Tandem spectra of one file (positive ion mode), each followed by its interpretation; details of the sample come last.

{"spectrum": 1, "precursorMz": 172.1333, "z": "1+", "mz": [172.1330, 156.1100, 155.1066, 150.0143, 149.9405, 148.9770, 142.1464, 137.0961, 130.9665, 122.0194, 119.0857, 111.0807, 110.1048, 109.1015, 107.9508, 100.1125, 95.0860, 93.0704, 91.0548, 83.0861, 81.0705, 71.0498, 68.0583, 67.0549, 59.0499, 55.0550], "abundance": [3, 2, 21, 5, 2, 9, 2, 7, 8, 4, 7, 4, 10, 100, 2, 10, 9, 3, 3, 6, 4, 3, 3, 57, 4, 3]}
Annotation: Ion C9H18NO2+, likely [M+NH4]+ of C9H14O2; structure open. RT 189 s.
Peak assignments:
172.1330 C9H18NO2+ (precursor)
155.1066 C9H15O2+ loss of NH3
137.0961 C9H13O+ loss of H2O + NH3
119.0857 C9H11+ loss of 2 H2O + NH3
111.0807 C7H11O+ loss of C2H7NO
109.1015 C8H13+ loss of CH5NO2
95.0860 C7H11+ loss of C2H7NO2
83.0861 C6H11+ loss of C3H7NO2
81.0705 C6H9+ loss of C3H9NO2
67.0549 C5H7+
59.0499 C3H7O+

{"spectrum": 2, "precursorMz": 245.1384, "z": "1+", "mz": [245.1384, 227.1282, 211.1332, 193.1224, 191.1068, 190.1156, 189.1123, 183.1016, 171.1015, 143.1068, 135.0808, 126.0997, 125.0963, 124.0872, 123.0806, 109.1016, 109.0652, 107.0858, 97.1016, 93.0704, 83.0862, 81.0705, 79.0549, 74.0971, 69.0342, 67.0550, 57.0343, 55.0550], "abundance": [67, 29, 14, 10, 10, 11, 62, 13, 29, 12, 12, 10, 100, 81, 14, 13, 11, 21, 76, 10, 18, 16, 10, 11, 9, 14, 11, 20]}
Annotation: Composition C12H21O5+; not identified further. RT 171 s.
Peak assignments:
245.1384 C12H21O5+ (precursor)
227.1282 C12H19O4+ loss of H2O
191.1068 C12H15O2+ loss of 3 H2O
189.1123 C9H17O4+ loss of C3H4O
183.1016 C10H15O3+ loss of C2H6O2
171.1015 C9H15O3+ loss of C3H6O2
143.1068 C8H15O2+
135.0808 C9H11O+
125.0963 C8H13O+
123.0806 C8H11O+
109.1016 C8H13+
109.0652 C7H9O+
107.0858 C8H11+
97.1016 C7H13+
93.0704 C7H9+
83.0862 C6H11+
81.0705 C6H9+
79.0549 C6H7+
69.0342 C4H5O+
67.0550 C5H7+
57.0343 C3H5O+
55.0550 C4H7+

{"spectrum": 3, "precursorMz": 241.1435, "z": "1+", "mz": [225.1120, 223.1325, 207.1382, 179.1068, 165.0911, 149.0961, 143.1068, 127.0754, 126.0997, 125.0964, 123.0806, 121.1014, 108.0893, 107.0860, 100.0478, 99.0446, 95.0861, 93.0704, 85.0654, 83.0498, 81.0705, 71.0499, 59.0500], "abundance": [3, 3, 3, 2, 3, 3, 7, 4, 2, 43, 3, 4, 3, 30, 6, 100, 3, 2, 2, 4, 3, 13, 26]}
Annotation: Composition C13H21O4+; not identified further. RT 163 s.
Peak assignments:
143.1068 C8H15O2+ loss of C5H6O2
127.0754 C7H11O2+
125.0964 C8H13O+
121.1014 C9H13+
107.0860 C8H11+
99.0446 C5H7O2+
71.0499 C4H7O+
59.0500 C3H7O+

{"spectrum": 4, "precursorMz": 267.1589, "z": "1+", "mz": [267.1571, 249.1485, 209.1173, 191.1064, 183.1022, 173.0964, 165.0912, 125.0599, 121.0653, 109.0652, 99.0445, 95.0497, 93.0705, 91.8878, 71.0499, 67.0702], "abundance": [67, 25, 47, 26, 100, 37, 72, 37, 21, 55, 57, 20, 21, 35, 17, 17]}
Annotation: Composition C15H23O4+; not identified further. RT 143 s.
Peak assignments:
267.1571 C15H23O4+ (precursor)
249.1485 C15H21O3+ loss of H2O
209.1173 C12H17O3+ loss of C3H6O
191.1064 C12H15O2+ loss of C3H8O2
183.1022 C10H15O3+ loss of C5H8O
173.0964 C12H13O+ loss of C3H10O3
165.0912 C10H13O2+
125.0599 C7H9O2+
121.0653 C8H9O+
109.0652 C7H9O+
99.0445 C5H7O2+
95.0497 C6H7O+
93.0705 C7H9+
71.0499 C4H7O+

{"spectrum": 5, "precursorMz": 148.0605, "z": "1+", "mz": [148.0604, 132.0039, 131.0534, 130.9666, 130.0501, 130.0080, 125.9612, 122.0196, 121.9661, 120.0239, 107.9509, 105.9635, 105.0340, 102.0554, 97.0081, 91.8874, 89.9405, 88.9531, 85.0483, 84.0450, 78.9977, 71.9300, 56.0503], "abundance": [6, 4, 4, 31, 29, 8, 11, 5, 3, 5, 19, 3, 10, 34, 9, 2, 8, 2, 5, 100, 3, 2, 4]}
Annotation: Best structure, with high confidence: glutamic acid, NC(CCC(=O)O)C(=O)O (C5H9NO4, [M+H]+). Likely class: Carboxylic acids and derivatives. RT 59 s.
Peak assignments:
148.0604 C5H10NO4+ (precursor)
130.0501 C5H8NO3+ loss of H2O
102.0554 C4H8NO2+ loss of CH2O2
84.0450 C4H6NO+ loss of CH2O2 + H2O
Possible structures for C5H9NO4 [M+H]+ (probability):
glutamic acid, NC(CCC(=O)O)C(=O)O: 0.94
none of these: 0.06

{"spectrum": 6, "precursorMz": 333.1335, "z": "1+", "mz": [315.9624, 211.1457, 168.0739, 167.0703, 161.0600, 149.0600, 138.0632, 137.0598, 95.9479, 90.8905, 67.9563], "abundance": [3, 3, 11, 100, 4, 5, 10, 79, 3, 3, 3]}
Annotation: Composition C18H21O6+; not identified further. RT 117 s.
Peak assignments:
167.0703 C9H11O3+
149.0600 C9H9O2+
137.0598 C8H9O2+

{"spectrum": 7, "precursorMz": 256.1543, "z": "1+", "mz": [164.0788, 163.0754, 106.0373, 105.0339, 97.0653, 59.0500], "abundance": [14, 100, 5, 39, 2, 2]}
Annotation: Ion C13H22NO4+, likely [M+NH4]+ of C13H18O4; structure open. Likely class: Benzene and substituted derivatives. RT 225 s.
Peak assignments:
163.0754 C10H11O2+ loss of C3H11NO2
105.0339 C7H5O+
Possible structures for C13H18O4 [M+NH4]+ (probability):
1-(1-hydroxypropan-2-yloxy)propan-2-yl benzoate, CC(CO)OCC(C)OC(=O)c1ccccc1: 0.13
1-(2-hydroxypropoxy)propan-2-yl benzoate, CC(O)COCC(C)OC(=O)c1ccccc1: 0.10
2-(2-hydroxypropoxy)propyl benzoate, CC(O)COC(C)COC(=O)c1ccccc1: 0.08
2-(1-hydroxypropan-2-yloxy)propyl benzoate, CC(CO)OC(C)COC(=O)c1ccccc1: 0.05
none of these: 0.64

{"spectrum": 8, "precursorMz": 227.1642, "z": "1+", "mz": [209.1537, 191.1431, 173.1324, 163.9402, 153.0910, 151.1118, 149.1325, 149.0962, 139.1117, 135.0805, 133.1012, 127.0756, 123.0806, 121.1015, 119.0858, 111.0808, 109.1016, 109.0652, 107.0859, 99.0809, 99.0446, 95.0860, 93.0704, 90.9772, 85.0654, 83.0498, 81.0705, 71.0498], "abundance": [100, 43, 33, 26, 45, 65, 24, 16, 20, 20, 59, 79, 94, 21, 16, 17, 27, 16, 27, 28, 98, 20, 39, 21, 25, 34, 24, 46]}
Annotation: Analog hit: 7-methylidene-10-oxo-4-propan-2-ylundec-5-enoic acid | C=C(C=CC(CCC(=O)O)C(C)C)CCC(C)=O | [M+H]+ | delta -26.0157 | -C2H2. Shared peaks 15, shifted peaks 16. Formula C13H22O3, [M+H]+. The formula is firmer than the structure. RT 152 s.
Peak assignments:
209.1537 C13H21O2+ loss of H2O
191.1431 C13H19O+ loss of 2 H2O
173.1324 C13H17+ loss of 3 H2O
153.0910 C9H13O2+ loss of C4H10O
151.1118 C10H15O+ loss of C3H8O2
149.1325 C11H17+ loss of C2H6O3
149.0962 C10H13O+ loss of C3H10O2
139.1117 C9H15O+ loss of C4H8O2
133.1012 C10H13+ loss of C3H10O3
127.0756 C7H11O2+
123.0806 C8H11O+
121.1015 C9H13+
119.0858 C9H11+
111.0808 C7H11O+
109.1016 C8H13+
109.0652 C7H9O+
107.0859 C8H11+
99.0446 C5H7O2+
95.0860 C7H11+
93.0704 C7H9+
85.0654 C5H9O+
83.0498 C5H7O+
81.0705 C6H9+
71.0498 C4H7O+

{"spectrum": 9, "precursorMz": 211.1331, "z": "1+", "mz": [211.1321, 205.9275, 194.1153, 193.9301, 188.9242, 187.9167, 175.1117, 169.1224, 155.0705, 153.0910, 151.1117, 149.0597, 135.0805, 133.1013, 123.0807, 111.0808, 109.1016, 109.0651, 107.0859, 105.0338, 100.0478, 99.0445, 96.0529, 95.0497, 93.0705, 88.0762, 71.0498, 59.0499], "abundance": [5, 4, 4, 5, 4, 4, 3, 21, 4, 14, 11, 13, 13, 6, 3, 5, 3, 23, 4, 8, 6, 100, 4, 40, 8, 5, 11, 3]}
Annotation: Composition C12H19O3+; not identified further. RT 126 s.
Peak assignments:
211.1321 C12H19O3+ (precursor)
169.1224 C10H17O2+ loss of C2H2O
153.0910 C9H13O2+ loss of C3H6O
151.1117 C10H15O+ loss of C2H4O2
149.0597 C9H9O2+ loss of C3H10O
135.0805 C9H11O+ loss of C3H8O2
133.1013 C10H13+ loss of C2H6O3
111.0808 C7H11O+
109.0651 C7H9O+
107.0859 C8H11+
105.0338 C7H5O+
99.0445 C5H7O2+
95.0497 C6H7O+
93.0705 C7H9+
71.0498 C4H7O+

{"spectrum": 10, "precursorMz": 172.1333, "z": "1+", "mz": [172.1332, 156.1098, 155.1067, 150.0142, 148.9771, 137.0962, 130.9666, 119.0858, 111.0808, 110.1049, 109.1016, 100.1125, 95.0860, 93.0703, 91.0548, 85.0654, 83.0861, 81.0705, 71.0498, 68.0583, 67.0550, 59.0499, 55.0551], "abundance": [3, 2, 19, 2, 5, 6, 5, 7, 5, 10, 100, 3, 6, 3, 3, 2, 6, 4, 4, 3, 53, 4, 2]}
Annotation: Ion C9H18NO2+, likely [M+NH4]+ of C9H14O2; structure open. RT 166 s.
Peak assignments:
172.1332 C9H18NO2+ (precursor)
155.1067 C9H15O2+ loss of NH3
137.0962 C9H13O+ loss of H2O + NH3
119.0858 C9H11+ loss of 2 H2O + NH3
111.0808 C7H11O+ loss of C2H7NO
109.1016 C8H13+ loss of CH5NO2
95.0860 C7H11+ loss of C2H7NO2
83.0861 C6H11+ loss of C3H7NO2
81.0705 C6H9+ loss of C3H9NO2
67.0550 C5H7+
59.0499 C3H7O+

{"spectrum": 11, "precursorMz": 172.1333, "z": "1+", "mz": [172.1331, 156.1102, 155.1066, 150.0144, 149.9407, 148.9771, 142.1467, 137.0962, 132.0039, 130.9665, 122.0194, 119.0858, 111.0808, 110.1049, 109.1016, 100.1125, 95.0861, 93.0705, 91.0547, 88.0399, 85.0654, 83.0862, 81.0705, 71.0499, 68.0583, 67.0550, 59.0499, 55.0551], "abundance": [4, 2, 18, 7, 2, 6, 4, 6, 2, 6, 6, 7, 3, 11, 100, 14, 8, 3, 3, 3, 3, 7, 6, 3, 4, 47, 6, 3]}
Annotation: Ion C9H18NO2+, likely [M+NH4]+ of C9H14O2; structure open. RT 221 s.
Peak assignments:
172.1331 C9H18NO2+ (precursor)
155.1066 C9H15O2+ loss of NH3
137.0962 C9H13O+ loss of H2O + NH3
119.0858 C9H11+ loss of 2 H2O + NH3
109.1016 C8H13+ loss of CH5NO2
95.0861 C7H11+ loss of C2H7NO2
83.0862 C6H11+ loss of C3H7NO2
81.0705 C6H9+ loss of C3H9NO2
67.0550 C5H7+
59.0499 C3H7O+

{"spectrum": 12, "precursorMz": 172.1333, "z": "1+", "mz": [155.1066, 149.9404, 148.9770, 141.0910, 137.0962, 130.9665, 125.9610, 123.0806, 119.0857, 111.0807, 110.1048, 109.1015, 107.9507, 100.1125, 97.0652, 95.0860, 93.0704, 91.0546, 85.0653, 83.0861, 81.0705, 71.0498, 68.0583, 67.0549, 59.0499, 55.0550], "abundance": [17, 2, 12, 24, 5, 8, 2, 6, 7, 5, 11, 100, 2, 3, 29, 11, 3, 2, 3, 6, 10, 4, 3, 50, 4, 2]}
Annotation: Ion C9H18NO2+, likely [M+NH4]+ of C9H14O2; structure open. RT 133 s.
Peak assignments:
155.1066 C9H15O2+ loss of NH3
141.0910 C8H13O2+ loss of CH5N
137.0962 C9H13O+ loss of H2O + NH3
123.0806 C8H11O+ loss of CH7NO
119.0857 C9H11+ loss of 2 H2O + NH3
111.0807 C7H11O+ loss of C2H7NO
109.1015 C8H13+ loss of CH5NO2
97.0652 C6H9O+ loss of C3H9NO
95.0860 C7H11+ loss of C2H7NO2
83.0861 C6H11+ loss of C3H7NO2
81.0705 C6H9+ loss of C3H9NO2
71.0498 C4H7O+
67.0549 C5H7+

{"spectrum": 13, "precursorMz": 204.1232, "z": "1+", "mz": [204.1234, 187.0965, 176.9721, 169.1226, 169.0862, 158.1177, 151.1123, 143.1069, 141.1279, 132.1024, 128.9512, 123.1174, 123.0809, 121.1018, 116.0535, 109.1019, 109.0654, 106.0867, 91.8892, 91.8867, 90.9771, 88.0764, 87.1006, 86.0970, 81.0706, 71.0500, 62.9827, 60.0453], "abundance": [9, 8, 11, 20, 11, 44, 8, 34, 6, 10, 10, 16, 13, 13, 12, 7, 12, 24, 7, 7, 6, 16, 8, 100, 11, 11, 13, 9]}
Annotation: Composition C9H18NO4+; not identified further. Likely class: Carboxylic acids and derivatives. RT 156 s.
Peak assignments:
204.1234 C9H18NO4+ (precursor)
187.0965 C9H15O4+ loss of NH3
169.0862 C9H13O3+ loss of H2O + NH3
158.1177 C8H16NO2+ loss of CH2O2
143.1069 C8H15O2+ loss of CH3NO2
132.1024 C6H14NO2+ loss of C3H4O2
123.0809 C8H11O+ loss of CH7NO3
109.1019 C8H13+ loss of CH5NO4
109.0654 C7H9O+ loss of C2H9NO3
106.0867 C4H12NO2+ loss of C5H6O2
88.0764 C4H10NO+
86.0970 C5H12N+
81.0706 C6H9+
71.0500 C4H7O+
60.0453 C2H6NO+

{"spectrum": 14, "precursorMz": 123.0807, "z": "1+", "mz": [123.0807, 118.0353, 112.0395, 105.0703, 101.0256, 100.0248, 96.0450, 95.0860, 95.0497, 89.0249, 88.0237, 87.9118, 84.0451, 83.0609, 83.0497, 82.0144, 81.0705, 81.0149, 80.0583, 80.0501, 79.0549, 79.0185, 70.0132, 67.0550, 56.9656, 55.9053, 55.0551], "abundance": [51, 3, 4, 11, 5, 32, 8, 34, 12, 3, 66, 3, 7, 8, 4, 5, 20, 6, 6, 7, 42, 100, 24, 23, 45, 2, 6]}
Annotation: Ion C8H11O+, likely [M+H]+ of C8H10O; structure open. RT 146 s.
Peak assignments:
123.0807 C8H11O+ (precursor)
105.0703 C8H9+ loss of H2O
95.0860 C7H11+ loss of CO
95.0497 C6H7O+ loss of C2H4
83.0497 C5H7O+ loss of C3H4
81.0705 C6H9+ loss of C2H2O
79.0549 C6H7+ loss of C2H4O
79.0185 C5H3O+ loss of C3H8
67.0550 C5H7+ loss of C3H4O
55.0551 C4H7+ loss of C4H4O

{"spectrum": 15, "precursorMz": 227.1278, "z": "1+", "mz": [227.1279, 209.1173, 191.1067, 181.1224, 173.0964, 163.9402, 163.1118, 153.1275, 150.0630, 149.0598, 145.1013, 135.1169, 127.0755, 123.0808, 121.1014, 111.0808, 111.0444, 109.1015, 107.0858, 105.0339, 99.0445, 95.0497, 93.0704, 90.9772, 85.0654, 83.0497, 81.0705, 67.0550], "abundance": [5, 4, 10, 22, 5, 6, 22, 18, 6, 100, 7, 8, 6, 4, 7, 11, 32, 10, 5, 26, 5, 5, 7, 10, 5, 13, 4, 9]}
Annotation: Ion C12H19O4+, likely [M+H]+ of C12H18O4; structure open. RT 195 s.
Peak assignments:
227.1279 C12H19O4+ (precursor)
209.1173 C12H17O3+ loss of H2O
191.1067 C12H15O2+ loss of 2 H2O
181.1224 C11H17O2+ loss of CH2O2
173.0964 C12H13O+ loss of 3 H2O
163.1118 C11H15O+ loss of CH2O2 + H2O
153.1275 C10H17O+ loss of C2H2O3
149.0598 C9H9O2+ loss of C3H10O2
145.1013 C11H13+ loss of CH6O4
135.1169 C10H15+ loss of C2H4O4
127.0755 C7H11O2+
123.0808 C8H11O+
121.1014 C9H13+
111.0808 C7H11O+
111.0444 C6H7O2+
109.1015 C8H13+
107.0858 C8H11+
105.0339 C7H5O+
99.0445 C5H7O2+
95.0497 C6H7O+
93.0704 C7H9+
85.0654 C5H9O+
83.0497 C5H7O+
81.0705 C6H9+
67.0550 C5H7+
Possible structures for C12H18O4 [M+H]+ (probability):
Senkyunolide N, CCCCC1OC(=O)C2=C1CCC(O)C2O: 0.15
none of these: 0.85

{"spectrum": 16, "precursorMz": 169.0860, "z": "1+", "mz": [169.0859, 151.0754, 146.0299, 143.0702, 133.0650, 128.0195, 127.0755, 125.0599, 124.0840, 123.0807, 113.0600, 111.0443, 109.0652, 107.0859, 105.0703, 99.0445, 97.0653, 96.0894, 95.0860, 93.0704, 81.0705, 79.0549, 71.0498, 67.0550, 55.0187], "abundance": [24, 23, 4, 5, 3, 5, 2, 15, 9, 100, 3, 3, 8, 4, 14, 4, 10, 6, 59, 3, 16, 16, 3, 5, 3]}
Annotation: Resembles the [M+H]+ spectrum of Terrein (CCCC1CC(=O)C(=O)C1=O, m/z 155.0703); the precursor differs by +CH2. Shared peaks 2, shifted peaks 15. So [M+H]+ of C9H12O3. Probably one more CH2 (methylated form or homolog); the site is not known. The formula is firmer than the structure. RT 134 s.
Peak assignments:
169.0859 C9H13O3+ (precursor)
151.0754 C9H11O2+ loss of H2O
133.0650 C9H9O+ loss of 2 H2O
127.0755 C7H11O2+ loss of C2H2O
125.0599 C7H9O2+ loss of C2H4O
123.0807 C8H11O+ loss of CH2O2
111.0443 C6H7O2+ loss of C3H6O
109.0652 C7H9O+ loss of C2H4O2
107.0859 C8H11+ loss of CH2O3
105.0703 C8H9+ loss of CH2O2 + H2O
99.0445 C5H7O2+ loss of C4H6O
97.0653 C6H9O+ loss of C3H4O2
95.0860 C7H11+ loss of C2H2O3
93.0704 C7H9+ loss of C2H4O3
81.0705 C6H9+ loss of C3H4O3
79.0549 C6H7+ loss of C3H6O3
71.0498 C4H7O+ loss of C5H6O2
67.0550 C5H7+
55.0187 C3H3O+

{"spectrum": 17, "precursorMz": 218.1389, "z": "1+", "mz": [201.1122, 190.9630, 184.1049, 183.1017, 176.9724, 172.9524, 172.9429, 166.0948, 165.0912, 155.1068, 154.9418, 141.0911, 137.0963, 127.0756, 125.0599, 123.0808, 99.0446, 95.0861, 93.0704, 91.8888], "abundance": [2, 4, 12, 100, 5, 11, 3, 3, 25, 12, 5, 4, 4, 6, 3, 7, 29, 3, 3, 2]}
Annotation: Ion C10H20NO4+, likely [M+NH4]+ of C10H16O4; structure open. RT 94 s.
Peak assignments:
183.1017 C10H15O3+ loss of H2O + NH3
165.0912 C10H13O2+ loss of 2 H2O + NH3
155.1068 C9H15O2+ loss of CH5NO2
137.0963 C9H13O+ loss of CH7NO3
127.0756 C7H11O2+ loss of C3H9NO2
123.0808 C8H11O+ loss of C2H9NO3
99.0446 C5H7O2+
Possible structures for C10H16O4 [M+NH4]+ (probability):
6,9-dioxo-decanoic acid, CC(=O)CCC(=O)CCCCC(=O)O: 0.17
none of these: 0.83

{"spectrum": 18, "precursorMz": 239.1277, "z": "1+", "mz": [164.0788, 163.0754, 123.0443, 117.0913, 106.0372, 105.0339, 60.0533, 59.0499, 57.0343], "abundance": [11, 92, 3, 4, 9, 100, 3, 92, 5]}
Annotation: Ion C13H19O4+, likely [M+H]+ of C13H18O4; structure open. Likely class: Benzene and substituted derivatives. RT 234 s.
Peak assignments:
163.0754 C10H11O2+ loss of C3H8O2
117.0913 C6H13O2+
105.0339 C7H5O+
59.0499 C3H7O+
57.0343 C3H5O+
Possible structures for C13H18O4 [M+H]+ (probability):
1-(1-hydroxypropan-2-yloxy)propan-2-yl benzoate, CC(CO)OCC(C)OC(=O)c1ccccc1: 0.05
3-(3-hydroxypropoxy)propyl benzoate, O=C(OCCCOCCCO)c1ccccc1: 0.04
1-(2-hydroxypropoxy)propan-2-yl benzoate, CC(O)COCC(C)OC(=O)c1ccccc1: 0.03
none of these: 0.88

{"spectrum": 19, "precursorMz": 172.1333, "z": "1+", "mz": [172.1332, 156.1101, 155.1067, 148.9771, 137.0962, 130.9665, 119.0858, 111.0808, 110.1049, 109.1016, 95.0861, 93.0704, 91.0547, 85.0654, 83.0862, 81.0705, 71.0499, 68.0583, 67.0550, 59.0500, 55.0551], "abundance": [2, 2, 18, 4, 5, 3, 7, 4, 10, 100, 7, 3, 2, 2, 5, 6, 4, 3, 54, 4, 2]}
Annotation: Ion C9H18NO2+, likely [M+NH4]+ of C9H14O2; structure open. RT 144 s.
Peak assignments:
172.1332 C9H18NO2+ (precursor)
155.1067 C9H15O2+ loss of NH3
137.0962 C9H13O+ loss of H2O + NH3
119.0858 C9H11+ loss of 2 H2O + NH3
111.0808 C7H11O+ loss of C2H7NO
109.1016 C8H13+ loss of CH5NO2
95.0861 C7H11+ loss of C2H7NO2
83.0862 C6H11+ loss of C3H7NO2
81.0705 C6H9+ loss of C3H9NO2
67.0550 C5H7+
59.0500 C3H7O+

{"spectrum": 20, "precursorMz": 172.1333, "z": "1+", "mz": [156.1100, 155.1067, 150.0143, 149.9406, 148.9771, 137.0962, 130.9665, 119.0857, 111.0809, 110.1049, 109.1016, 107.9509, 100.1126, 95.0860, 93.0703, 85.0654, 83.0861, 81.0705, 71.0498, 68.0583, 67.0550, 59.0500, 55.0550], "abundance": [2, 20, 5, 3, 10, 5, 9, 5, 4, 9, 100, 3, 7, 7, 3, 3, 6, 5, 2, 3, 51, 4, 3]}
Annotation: Ion C9H18NO2+, likely [M+NH4]+ of C9H14O2; structure open. RT 178 s.
Peak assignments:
155.1067 C9H15O2+ loss of NH3
137.0962 C9H13O+ loss of H2O + NH3
119.0857 C9H11+ loss of 2 H2O + NH3
109.1016 C8H13+ loss of CH5NO2
95.0860 C7H11+ loss of C2H7NO2
83.0861 C6H11+ loss of C3H7NO2
81.0705 C6H9+ loss of C3H9NO2
67.0550 C5H7+

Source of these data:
Organism: Homo sapiens
Mass spectrometer: Q Exactive
Study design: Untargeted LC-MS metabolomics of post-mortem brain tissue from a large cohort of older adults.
Run details: material: brain tissue
Title: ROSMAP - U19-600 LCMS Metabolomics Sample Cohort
Tags: brain
MassIVE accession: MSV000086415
